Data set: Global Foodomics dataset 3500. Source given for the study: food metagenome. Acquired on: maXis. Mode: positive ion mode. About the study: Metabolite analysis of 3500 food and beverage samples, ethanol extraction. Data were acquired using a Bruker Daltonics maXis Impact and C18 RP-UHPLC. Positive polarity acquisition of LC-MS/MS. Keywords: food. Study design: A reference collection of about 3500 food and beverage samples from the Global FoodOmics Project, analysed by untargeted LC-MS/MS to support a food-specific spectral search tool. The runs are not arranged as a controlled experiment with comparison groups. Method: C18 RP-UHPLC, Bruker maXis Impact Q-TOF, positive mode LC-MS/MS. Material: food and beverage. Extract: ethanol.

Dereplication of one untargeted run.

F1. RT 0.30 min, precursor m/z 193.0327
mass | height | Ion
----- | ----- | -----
68.9960 | 0.713 | C3HO2+
87.0066 | 0.191 | C3H3O3+
111.0056 | 1.000 | C5H3O3+ loss of CH6O4
112.0090 | 0.050 | 
115.0016 | 0.044 | C4H3O4+ loss of C2H6O3
129.0166 | 0.211 | C5H5O4+ loss of CH2O2 + H2O
139.0009 | 0.620 | 
140.0044 | 0.051 | 
ID: Putatively Citric acid (C6H8O7, [M+H]+): O=C(O)CC(O)(CC(=O)O)C(=O)O

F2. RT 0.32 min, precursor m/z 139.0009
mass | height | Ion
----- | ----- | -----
68.9959 | 1.000 | C3HO2+ loss of C3H2O2
78.0330 | 0.042 | 
91.0545 | 0.055 | 
94.0625 | 0.050 | 
103.0516 | 0.119 | 
107.0473 | 0.045 | 
111.0064 | 0.112 | C5H3O3+ loss of CO
122.0205 | 0.044 | 
122.0704 | 0.041 | 
137.0936 | 0.041 | 
ID: Composition C6H3O4+; not identified further. May be an in-source fragment.

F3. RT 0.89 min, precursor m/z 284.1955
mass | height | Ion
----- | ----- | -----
81.0433 | 0.429 | C4H5N2+
81.0678 | 0.023 | 
82.0437 | 0.024 | 
83.0586 | 0.039 | 
95.0588 | 0.370 | C5H7N2+
97.0696 | 0.033 | 
97.0975 | 0.026 | 
107.0581 | 0.354 | C6H7N2+
108.0606 | 0.031 | 
111.0395 | 0.020 | 
124.0852 | 1.000 | C6H10N3+
125.0697 | 0.670 | C6H9N2O+
126.0720 | 0.071 | 
142.0956 | 0.569 | C6H12N3O+
143.0987 | 0.041 | 
163.1130 | 0.022 | 
248.1733 | 0.405 | C14H22N3O+ loss of 2 H2O
249.1815 | 0.044 | 
266.1847 | 0.701 | C14H24N3O2+ loss of H2O
267.1902 | 0.120 | 
284.1937 | 0.156 | C14H26N3O3+ (precursor)
ID: Ion C14H26N3O3+, likely [M+H]+ of C14H25N3O3; structure open.
Chance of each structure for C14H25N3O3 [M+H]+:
  CCCCCC(O)CC(=O)NC(CO)Cc1cnc[nH]1 (in silico), p=0.07
  CCC(O)CCCCC(=O)NC(CO)Cc1cnc[nH]1 (in silico), p=0.03
  O=C(CCCCCCCO)NC(CO)Cc1cnc[nH]1 (in silico), p=0.03
  not listed, p=0.87
